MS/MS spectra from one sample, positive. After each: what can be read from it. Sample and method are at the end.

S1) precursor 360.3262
[84.0809, 100](C5H10N+)  [360.3264, 63](C24H42NO+ precursor)  [246.1854, 7](C16H24NO+ (loss of C8H18))  [72.0810, 6](C4H10N+)  [109.1014, 5](C8H13+)
[133.1013, 4](C10H13+)  [157.0287, 4]  [95.0855, 4]  [105.0696, 4]  [107.0858, 4]
[73.9621, 3]  [85.9106, 3]  [118.9700, 3]
-> Likely formula C24H41NO ([M+H]+, ion C24H42NO+). Estimated probability 0.71. RT 286 s.

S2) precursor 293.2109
[275.2004, 100](C18H27O2+ (loss of H2O))  [108.0806, 28]  [247.2054, 20](C17H27O+ (loss of CH2O2))  [151.1114, 19](C10H15O+ (loss of C8H14O2))  [293.2097, 15](C18H29O3+ precursor)
[133.1011, 14](C10H13+ (loss of C8H16O3))  [107.0855, 13](C8H11+ (loss of C10H18O3))  [286.1432, 9]  [163.1124, 9](C11H15O+ (loss of C7H14O2))  [119.0855, 8](C9H11+ (loss of C9H18O3))
[95.0855, 8](C7H11+ (loss of C11H18O3))  [208.1970, 8]  [197.1207, 7]
-> Composition C18H29O3+; not identified further. Estimated probability 0.99. RT 281 s.
Structure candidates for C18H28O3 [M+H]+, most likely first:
- FA 18:4+1O, CCC=CCC1C(=O)C=CC1CCCCCCCC(=O)O: 0.13
- 10-OPDA, CCC=CCC1C=CC(=O)C1CCCCCCCC(=O)O: 0.03
- none of these: 0.84

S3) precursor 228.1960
[95.0856, 100](C7H11+ (loss of C6H15NO2))  [175.1483, 54](C13H19+ (loss of 2 H2O + NH3))  [109.1014, 52](C8H13+ (loss of C5H13NO2))  [81.0700, 43](C6H9+ (loss of C7H17NO2))  [83.0856, 38](C6H11+ (loss of C7H15NO2))
[67.0545, 25](C5H7+ (loss of C8H19NO2))  [97.1012, 23](C7H13+ (loss of C6H13NO2))  [69.0702, 22](C5H9+ (loss of C8H17NO2))  [193.1590, 20](C13H21O+ (loss of H2O + NH3))  [133.1010, 18](C10H13+ (loss of C3H13NO2))
[119.0854, 15](C9H11+ (loss of C4H15NO2))  [55.0547, 13](C4H7+ (loss of C9H19NO2))  [228.1960, 13](C13H26NO2+ precursor)  [210.2209, 13]
-> Composition C13H26NO2+; not identified further. Estimated probability 1.00. RT 286 s.

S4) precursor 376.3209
[376.3212, 100](C24H42NO2+ precursor)  [219.1743, 22](C15H23O+ (loss of C9H19NO))  [308.2582, 21](C19H34NO2+ (loss of C5H8))  [135.1168, 7](C10H15+)  [69.0704, 6](C5H9+)
[201.1638, 3](C15H21+ (loss of C9H21NO2))  [95.0856, 3](C7H11+)  [121.1012, 3](C9H13+)  [159.1170, 2](C12H15+)  [107.0856, 2](C8H11+)
[83.0492, 2](C5H7O+)  [161.1314, 2]  [163.1113, 2](C11H15O+)  [137.1319, 2](C10H17+)
-> Composition C24H42NO2+; not identified further. Estimated probability 1.00. RT 284 s.

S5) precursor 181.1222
[111.0440, 100](C6H7O2+ (loss of C5H10))  [107.0855, 31](C8H11+ (loss of C3H6O2))  [135.1167, 30](C10H15+ (loss of CH2O2))  [135.0804, 27](C9H11O+ (loss of C2H6O))  [125.0597, 27](C7H9O2+ (loss of C4H8))
[163.1116, 25](C11H15O+ (loss of H2O))  [181.1220, 25](C11H17O2+ precursor)  [145.1011, 24](C11H13+ (loss of 2 H2O))  [93.0699, 21](C7H9+ (loss of C4H8O2))  [55.0547, 19](C4H7+ (loss of C7H10O2))
[95.0855, 17](C7H11+ (loss of C4H6O2))  [83.0493, 10](C5H7O+ (loss of C6H10O))  [57.0704, 10](C4H9+ (loss of C7H8O2))  [81.0701, 7](C6H9+ (loss of C5H8O2))
-> Likely formula C11H16O2 ([M+H]+, ion C11H17O2+). Estimated probability 0.85. RT 276 s.

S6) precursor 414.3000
[96.0807, 100](C6H10N+)  [414.3006, 63](C26H40NO3+ precursor)  [396.2893, 11](C26H38NO2+ (loss of H2O))  [98.0964, 7](C6H12N+)  [320.2574, 5](C20H34NO2+ (loss of C6H6O))
[95.0489, 5](C6H7O+)  [126.0914, 4]  [93.0701, 4]  [94.0652, 3]
-> Composition C26H40NO3+; not identified further. Estimated probability 0.99. RT 283 s.

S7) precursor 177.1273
[177.1274, 100](C12H17O+ precursor)  [135.0804, 16](C9H11O+ (loss of C3H6))  [93.0699, 13](C7H9+ (loss of C5H8O))  [107.0856, 13](C8H11+ (loss of C4H6O))  [159.1171, 13](C12H15+ (loss of H2O))
[79.0544, 10](C6H7+ (loss of C6H10O))  [149.1325, 8](C11H17+ (loss of CO))  [71.0494, 7](C4H7O+ (loss of C8H10))  [121.1013, 7](C9H13+ (loss of C3H4O))  [131.0857, 7](C10H11+ (loss of C2H6O))
[81.0700, 6](C6H9+ (loss of C6H8O))  [55.0184, 6](C3H3O+ (loss of C9H14))  [117.0696, 6](C9H9+ (loss of C3H8O))  [133.1011, 5](C10H13+ (loss of C2H4O))
-> Composition C12H17O+; not identified further. Estimated probability 1.00. RT 274 s.

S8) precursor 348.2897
[348.2896, 100](C22H38NO2+ precursor)  [81.0700, 20](C6H9+)  [60.0448, 17](C2H6NO+)  [74.0602, 13](C3H8NO+)  [69.0702, 11](C5H9+)
[198.1492, 9](C11H20NO2+ (loss of C11H18))  [95.0855, 7](C7H11+)  [105.0697, 3](C8H9+)  [93.0698, 3](C7H9+)  [107.0855, 2](C8H11+)
[88.0395, 2](C3H6NO2+)  [147.1166, 2](C11H15+)  [224.1650, 2](C13H22NO2+ (loss of C9H16))  [133.1015, 2](C10H13+)
-> Composition C22H38NO2+; not identified further. Estimated probability 1.00. RT 277 s.

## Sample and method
Source given for the study: environmental samples
Acquired on: Q Exactive
Study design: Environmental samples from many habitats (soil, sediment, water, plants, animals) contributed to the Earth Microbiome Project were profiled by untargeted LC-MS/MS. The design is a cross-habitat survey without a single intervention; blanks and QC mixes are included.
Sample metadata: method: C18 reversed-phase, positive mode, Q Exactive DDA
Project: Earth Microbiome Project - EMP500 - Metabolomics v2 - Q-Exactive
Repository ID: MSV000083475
